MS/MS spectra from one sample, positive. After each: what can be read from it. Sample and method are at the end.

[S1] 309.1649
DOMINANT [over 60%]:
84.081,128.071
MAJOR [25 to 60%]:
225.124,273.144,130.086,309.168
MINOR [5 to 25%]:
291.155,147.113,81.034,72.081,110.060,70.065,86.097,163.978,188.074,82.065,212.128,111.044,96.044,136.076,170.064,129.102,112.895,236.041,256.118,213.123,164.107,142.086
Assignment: Tentative: fructosyl-lysine (C12H24N2O7, [M+H]+), NC(CCCCNCC(=O)C(O)C(O)C(O)CO)C(=O)O, or a close isomer. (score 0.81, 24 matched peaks). tR 0.3 min.
Annotated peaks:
81.034: C5H5O+
82.065: C5H8N+
84.081: C5H10N+
86.097: C5H12N+
96.044: C5H6NO+
110.060: C6H8NO+
111.044: C6H7O2+
128.071: C6H10NO2+
130.086: C6H12NO2+
147.113: C6H15N2O2+
164.107: C10H14NO+
212.128: C11H18NO3+
225.124: C11H17N2O3+
256.118: C12H18NO5+
273.144: C12H21N2O5+
291.155: C12H23N2O6+
309.168: C12H25N2O7+ precursor

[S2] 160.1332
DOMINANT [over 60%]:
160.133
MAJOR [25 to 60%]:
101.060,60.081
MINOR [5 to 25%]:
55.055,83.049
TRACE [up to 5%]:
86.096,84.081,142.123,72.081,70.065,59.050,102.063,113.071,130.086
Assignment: The ion is C8H18NO2+. Confidence 1.00. tR 0.3 min.
Annotated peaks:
55.055: C4H7+
60.081: C3H10N+
70.065: C4H8N+
72.081: C4H10N+
83.049: C5H7O+
84.081: C5H10N+
86.096: C5H12N+
101.060: C5H9O2+
142.123: C8H16NO+
160.133: C8H18NO2+ precursor

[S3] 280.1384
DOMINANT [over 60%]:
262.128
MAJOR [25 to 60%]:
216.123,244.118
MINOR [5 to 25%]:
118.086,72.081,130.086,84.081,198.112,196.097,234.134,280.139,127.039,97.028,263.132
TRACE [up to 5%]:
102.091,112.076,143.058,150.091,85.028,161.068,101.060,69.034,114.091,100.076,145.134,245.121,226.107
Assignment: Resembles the [M+H]+ spectrum of a known compound (CC(C)(C)C(N)C(=O)OCC(=O)C(O)C(O)C(O)CO, m/z 294.1547); the precursor differs by -CH2. Likely C11H21NO7, observed as [M+H]+. The scaffold is a hypothesis. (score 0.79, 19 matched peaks). tR 0.3 min.
Annotated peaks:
72.081: C4H10N+
84.081: C5H10N+
85.028: C4H5O2+
97.028: C5H5O2+
102.091: C5H12NO+
114.091: C6H12NO+
118.086: C5H12NO2+
130.086: C6H12NO2+
150.091: C9H12NO+
196.097: C10H14NO3+
198.112: C10H16NO3+
216.123: C10H18NO4+
234.134: C10H20NO5+
244.118: C11H18NO5+
262.128: C11H20NO6+
280.139: C11H22NO7+ precursor

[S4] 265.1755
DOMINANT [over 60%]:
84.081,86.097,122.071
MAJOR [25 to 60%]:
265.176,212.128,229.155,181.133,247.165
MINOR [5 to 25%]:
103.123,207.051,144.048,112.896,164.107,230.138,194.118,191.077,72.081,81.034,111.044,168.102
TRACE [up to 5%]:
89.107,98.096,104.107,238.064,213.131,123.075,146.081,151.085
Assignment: C11H25N2O5+; most likely C11H24N2O5 as [M+H]+. No structure assigned. Confidence 0.97. tR 0.2 min.
Annotated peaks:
72.081: C4H10N+
81.034: C5H5O+
84.081: C5H10N+
86.097: C5H12N+
89.107: C4H13N2+
98.096: C6H12N+
103.123: C5H15N2+
111.044: C6H7O2+
164.107: C10H14NO+
168.102: C9H14NO2+
181.133: C10H17N2O+
194.118: C11H16NO2+
212.128: C11H18NO3+
229.155: C11H21N2O3+
230.138: C11H20NO4+
247.165: C11H23N2O4+
265.176: C11H25N2O5+ precursor
Ranked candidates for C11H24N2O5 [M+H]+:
0.13 NCCCCCNCC(=O)C(O)C(O)C(O)CO (in silico)
0.03 NCCCCCNC(C=O)C(O)C(O)C(O)CO (in silico)
0.84 something else

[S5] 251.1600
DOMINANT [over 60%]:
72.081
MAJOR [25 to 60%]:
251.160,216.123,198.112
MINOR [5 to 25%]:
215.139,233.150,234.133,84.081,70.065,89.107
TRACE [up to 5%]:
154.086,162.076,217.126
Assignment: C10H23N2O5+; most likely C10H22N2O5 as [M+H]+. No structure assigned. Confidence 1.00. tR 0.2 min.
Annotated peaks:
70.065: C4H8N+
72.081: C4H10N+
84.081: C5H10N+
89.107: C4H13N2+
198.112: C10H16NO3+
215.139: C10H19N2O3+
216.123: C10H18NO4+
233.150: C10H21N2O4+
234.133: C10H20NO5+
251.160: C10H23N2O5+ precursor
Ranked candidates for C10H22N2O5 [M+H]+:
0.05 NCCCCNCC(=O)C(O)C(O)C(O)CO (in silico)
0.04 NCCCCNC1C(O)OC(CO)C(O)C1O (in silico)
0.04 NCCCCNCC1(O)OC(CO)C(O)C1O (in silico)
0.03 NCCCCNC(C=O)C(O)C(O)C(O)CO (in silico)
0.84 something else

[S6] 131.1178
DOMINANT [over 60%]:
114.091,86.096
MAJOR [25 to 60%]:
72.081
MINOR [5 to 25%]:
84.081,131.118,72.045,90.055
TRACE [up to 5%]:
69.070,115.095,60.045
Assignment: [M+H]+, C6H14N2O, CC(=O)NCCCCN, N-acetylputrescine [level 2]. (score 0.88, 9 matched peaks). tR 0.3 min.
Annotated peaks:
60.045: C2H6NO+
72.045: C3H6NO+
72.081: C4H10N+
84.081: C5H10N+
86.096: C5H12N+
114.091: C6H12NO+
131.118: C6H15N2O+ precursor

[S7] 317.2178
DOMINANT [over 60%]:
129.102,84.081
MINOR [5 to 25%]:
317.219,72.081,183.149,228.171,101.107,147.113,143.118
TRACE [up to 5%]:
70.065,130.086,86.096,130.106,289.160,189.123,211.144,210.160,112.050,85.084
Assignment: C14H29N4O4+; most likely C14H28N4O4 as [M+H]+. No structure assigned. Confidence 0.98. tR 0.3 min.
Annotated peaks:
70.065: C4H8N+
72.081: C4H10N+
84.081: C5H10N+
101.107: C5H13N2+
129.102: C6H13N2O+
130.086: C6H12NO2+
143.118: C7H15N2O+
147.113: C6H15N2O2+
183.149: C10H19N2O+
228.171: C11H22N3O2+
317.219: C14H29N4O4+ precursor
Ranked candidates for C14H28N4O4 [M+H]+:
0.46 Lys-Val-Ala, CC(NC(=O)C(NC(=O)C(N)CCCCN)C(C)C)C(=O)O
0.54 something else

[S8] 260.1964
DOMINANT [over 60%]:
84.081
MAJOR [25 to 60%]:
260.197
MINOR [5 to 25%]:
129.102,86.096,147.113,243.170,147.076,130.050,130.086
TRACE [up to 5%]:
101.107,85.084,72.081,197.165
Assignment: The ion is C12H26N3O3+. Confidence 1.00. tR 0.3 min.
Annotated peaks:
84.081: C5H10N+
86.096: C5H12N+
101.107: C5H13N2+
129.102: C6H13N2O+
130.050: C5H8NO3+
130.086: C6H12NO2+
147.076: C5H11N2O3+
147.113: C6H15N2O2+
243.170: C12H23N2O3+
260.197: C12H26N3O3+ precursor

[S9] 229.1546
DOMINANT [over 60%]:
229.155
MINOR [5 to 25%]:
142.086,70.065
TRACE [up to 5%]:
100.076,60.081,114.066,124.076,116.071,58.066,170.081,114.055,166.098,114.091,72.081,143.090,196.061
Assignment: The ion is C11H21N2O3+. Confidence 0.99. tR 0.3 min.
Annotated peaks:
58.066: C3H8N+
60.081: C3H10N+
70.065: C4H8N+
72.081: C4H10N+
100.076: C5H10NO+
114.055: C5H8NO2+
114.091: C6H12NO+
116.071: C5H10NO2+
124.076: C7H10NO+
142.086: C7H12NO2+
170.081: C8H12NO3+
229.155: C11H21N2O3+ precursor

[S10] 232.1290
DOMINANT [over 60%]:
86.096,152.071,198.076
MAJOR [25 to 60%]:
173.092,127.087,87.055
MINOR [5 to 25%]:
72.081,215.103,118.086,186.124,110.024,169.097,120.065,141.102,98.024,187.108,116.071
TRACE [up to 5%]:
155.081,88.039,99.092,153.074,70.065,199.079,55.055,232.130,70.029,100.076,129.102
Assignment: C9H18N3O4+; most likely C9H17N3O4 as [M+H]+. No structure assigned. Confidence 1.00. tR 0.4 min.
Annotated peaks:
72.081: C4H10N+
86.096: C5H12N+
87.055: C3H7N2O+
88.039: C3H6NO2+
98.024: C4H4NO2+
99.092: C5H11N2+
110.024: C5H4NO2+
116.071: C5H10NO2+
118.086: C5H12NO2+
120.065: C4H10NO3+
127.087: C6H11N2O+
141.102: C7H13N2O+
152.071: C8H10NO2+
155.081: C7H11N2O2+
169.097: C8H13N2O2+
173.092: C7H13N2O3+
186.124: C8H16N3O2+
187.108: C8H15N2O3+
215.103: C9H15N2O4+
232.130: C9H18N3O4+ precursor
Ranked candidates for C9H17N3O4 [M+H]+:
0.32 Asn-Val, CC(C)C(NC(=O)C(N)CC(N)=O)C(=O)O
0.68 something else

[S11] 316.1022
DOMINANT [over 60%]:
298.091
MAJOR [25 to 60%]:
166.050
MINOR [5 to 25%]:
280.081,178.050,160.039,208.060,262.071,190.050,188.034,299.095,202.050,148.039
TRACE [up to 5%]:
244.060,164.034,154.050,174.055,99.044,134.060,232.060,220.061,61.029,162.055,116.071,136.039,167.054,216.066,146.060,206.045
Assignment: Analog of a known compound (O=C(O)c1ccc(O)c(NCC(O)C(O)C(O)CO)c1); mass difference +27.9949, +CO. That gives C13H17NO8 ([M+H]+). The scaffold is a hypothesis. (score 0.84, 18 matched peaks). tR 0.4 min.
Annotated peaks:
99.044: C5H7O2+
136.039: C7H6NO2+
148.039: C8H6NO2+
154.050: C7H8NO3+
162.055: C9H8NO2+
164.034: C8H6NO3+
166.050: C8H8NO3+
174.055: C10H8NO2+
178.050: C9H8NO3+
190.050: C10H8NO3+
202.050: C11H8NO3+
206.045: C10H8NO4+
208.060: C10H10NO4+
216.066: C12H10NO3+
220.061: C11H10NO4+
232.060: C12H10NO4+
244.060: C13H10NO4+
262.071: C13H12NO5+
280.081: C13H14NO6+
298.091: C13H16NO7+

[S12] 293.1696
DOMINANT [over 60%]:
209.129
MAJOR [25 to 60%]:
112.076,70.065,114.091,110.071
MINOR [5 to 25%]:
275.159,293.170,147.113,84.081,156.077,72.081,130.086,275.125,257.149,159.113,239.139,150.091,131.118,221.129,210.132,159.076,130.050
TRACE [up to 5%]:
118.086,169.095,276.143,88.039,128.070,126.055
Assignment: C12H25N2O6+; most likely C12H24N2O6 as [M+H]+. No structure assigned. Class: Organooxygen compounds. Confidence 0.95. tR 0.3 min.
Annotated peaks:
70.065: C4H8N+
72.081: C4H10N+
84.081: C5H10N+
112.076: C6H10NO+
114.091: C6H12NO+
118.086: C5H12NO2+
130.050: C5H8NO3+
130.086: C6H12NO2+
131.118: C6H15N2O+
147.113: C6H15N2O2+
150.091: C9H12NO+
159.076: C6H11N2O3+
159.113: C7H15N2O2+
209.129: C11H17N2O2+
221.129: C12H17N2O2+
239.139: C12H19N2O3+
257.149: C12H21N2O4+
275.159: C12H23N2O5+
293.170: C12H25N2O6+ precursor
Ranked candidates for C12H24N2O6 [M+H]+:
0.16 CC(=O)NCCCCNCC(=O)C(O)C(O)C(O)CO (in silico)
0.84 something else

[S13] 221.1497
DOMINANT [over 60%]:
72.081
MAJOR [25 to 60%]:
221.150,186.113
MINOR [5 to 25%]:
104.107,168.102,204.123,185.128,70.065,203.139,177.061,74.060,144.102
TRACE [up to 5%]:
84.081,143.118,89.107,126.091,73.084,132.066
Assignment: C9H21N2O4+; most likely C9H20N2O4 as [M+H]+. No structure assigned. Confidence 0.97. tR 0.2 min.
Annotated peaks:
70.065: C4H8N+
72.081: C4H10N+
74.060: C3H8NO+
84.081: C5H10N+
104.107: C5H14NO+
144.102: C7H14NO2+
168.102: C9H14NO2+
185.128: C9H17N2O2+
186.113: C9H16NO3+
203.139: C9H19N2O3+
204.123: C9H18NO4+
221.150: C9H21N2O4+ precursor
Ranked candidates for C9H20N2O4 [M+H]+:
0.18 NCCCCNCC(=O)C(O)C(O)CO (in silico)
0.07 2-(4-aminobutylamino)oxane-3,4,5-triol, NCCCCNC1OCC(O)C(O)C1O
0.75 something else

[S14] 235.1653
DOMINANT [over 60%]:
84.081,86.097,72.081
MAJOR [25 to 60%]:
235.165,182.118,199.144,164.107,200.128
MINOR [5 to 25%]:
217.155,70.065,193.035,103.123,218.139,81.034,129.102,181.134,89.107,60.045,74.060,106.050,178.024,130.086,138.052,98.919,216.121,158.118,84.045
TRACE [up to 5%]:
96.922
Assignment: C10H23N2O4+; most likely C10H22N2O4 as [M+H]+. No structure assigned. Confidence 0.95. tR 0.3 min.
Annotated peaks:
60.045: C2H6NO+
70.065: C4H8N+
72.081: C4H10N+
74.060: C3H8NO+
81.034: C5H5O+
84.045: C4H6NO+
84.081: C5H10N+
86.097: C5H12N+
89.107: C4H13N2+
103.123: C5H15N2+
106.050: C3H8NO3+
129.102: C6H13N2O+
130.086: C6H12NO2+
158.118: C8H16NO2+
164.107: C10H14NO+
181.134: C10H17N2O+
182.118: C10H16NO2+
199.144: C10H19N2O2+
200.128: C10H18NO3+
217.155: C10H21N2O3+
218.139: C10H20NO4+
235.165: C10H23N2O4+ precursor

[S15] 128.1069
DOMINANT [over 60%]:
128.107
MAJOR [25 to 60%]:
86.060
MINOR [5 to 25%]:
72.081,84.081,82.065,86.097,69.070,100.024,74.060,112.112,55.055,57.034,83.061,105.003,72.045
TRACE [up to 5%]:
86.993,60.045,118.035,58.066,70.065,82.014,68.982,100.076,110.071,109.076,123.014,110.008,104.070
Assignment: The ion is C7H14NO+. Confidence 0.99. tR 0.3 min.
Annotated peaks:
55.055: C4H7+
57.034: C3H5O+
58.066: C3H8N+
60.045: C2H6NO+
69.070: C5H9+
70.065: C4H8N+
72.045: C3H6NO+
72.081: C4H10N+
74.060: C3H8NO+
82.065: C5H8N+
84.081: C5H10N+
86.060: C4H8NO+
86.097: C5H12N+
100.076: C5H10NO+
128.107: C7H14NO+ precursor

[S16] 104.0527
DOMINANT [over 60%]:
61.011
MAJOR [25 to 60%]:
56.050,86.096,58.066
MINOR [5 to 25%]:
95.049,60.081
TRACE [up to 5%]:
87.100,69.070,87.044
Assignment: The ion is C4H10NS+. Possibly formed in the source. Confidence 1.00. tR 0.3 min.
Annotated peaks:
56.050: C3H6N+
58.066: C3H8N+
60.081: C3H10N+
61.011: C2H5S+

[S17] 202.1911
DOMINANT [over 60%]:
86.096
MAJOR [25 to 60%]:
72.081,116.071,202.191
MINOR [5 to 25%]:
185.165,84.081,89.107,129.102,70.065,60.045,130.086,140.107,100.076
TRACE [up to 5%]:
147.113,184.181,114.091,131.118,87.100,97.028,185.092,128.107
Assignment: C10H24N3O+; most likely C10H23N3O as [M+H]+. No structure assigned. Confidence 0.96. tR 0.3 min.
Annotated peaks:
60.045: C2H6NO+
70.065: C4H8N+
72.081: C4H10N+
84.081: C5H10N+
86.096: C5H12N+
89.107: C4H13N2+
100.076: C5H10NO+
129.102: C6H13N2O+
185.165: C10H21N2O+
202.191: C10H24N3O+ precursor

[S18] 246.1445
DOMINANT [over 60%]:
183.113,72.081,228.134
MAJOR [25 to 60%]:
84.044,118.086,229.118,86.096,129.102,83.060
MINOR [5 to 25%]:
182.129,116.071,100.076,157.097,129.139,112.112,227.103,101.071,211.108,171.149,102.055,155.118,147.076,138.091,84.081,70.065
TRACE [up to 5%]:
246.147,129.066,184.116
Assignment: The ion is C10H20N3O4+. Class: Carboxylic acids and derivatives. Confidence 1.00. tR 0.4 min.
Annotated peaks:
70.065: C4H8N+
72.081: C4H10N+
83.060: C4H7N2+
84.044: C4H6NO+
84.081: C5H10N+
86.096: C5H12N+
100.076: C5H10NO+
101.071: C4H9N2O+
102.055: C4H8NO2+
112.112: C7H14N+
116.071: C5H10NO2+
118.086: C5H12NO2+
129.102: C6H13N2O+
129.139: C7H17N2+
138.091: C8H12NO+
147.076: C5H11N2O3+
155.118: C8H15N2O+
157.097: C7H13N2O2+
171.149: C9H19N2O+
182.129: C9H16N3O+
183.113: C9H15N2O2+
211.108: C10H15N2O3+
228.134: C10H18N3O3+
229.118: C10H17N2O4+
246.147: C10H20N3O4+ precursor

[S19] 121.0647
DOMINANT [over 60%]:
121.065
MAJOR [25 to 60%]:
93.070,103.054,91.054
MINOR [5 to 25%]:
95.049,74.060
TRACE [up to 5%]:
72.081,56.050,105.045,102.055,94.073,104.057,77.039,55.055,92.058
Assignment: The ion is C8H9O+. Confidence 1.00. tR 0.3 min.
Annotated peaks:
91.054: C7H7+
93.070: C7H9+
95.049: C6H7O+
103.054: C8H7+
121.065: C8H9O+ precursor

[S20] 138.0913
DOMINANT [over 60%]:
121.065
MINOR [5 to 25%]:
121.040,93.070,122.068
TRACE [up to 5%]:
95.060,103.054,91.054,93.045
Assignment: The ion is C8H12NO+. Class: Benzene and substituted derivatives. Confidence 1.00. tR 0.3 min.
Annotated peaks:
93.070: C7H9+
121.065: C8H9O+

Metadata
Organism: Homo sapiens
Mass spectrometer: Q Exactive
Preparation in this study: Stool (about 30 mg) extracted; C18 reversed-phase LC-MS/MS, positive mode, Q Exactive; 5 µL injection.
This injection: method: C18 reversed-phase, positive mode, Q Exactive; material: feces; clinical group: inflammatory bowel disease
Data set: SEED - Hyperbaric
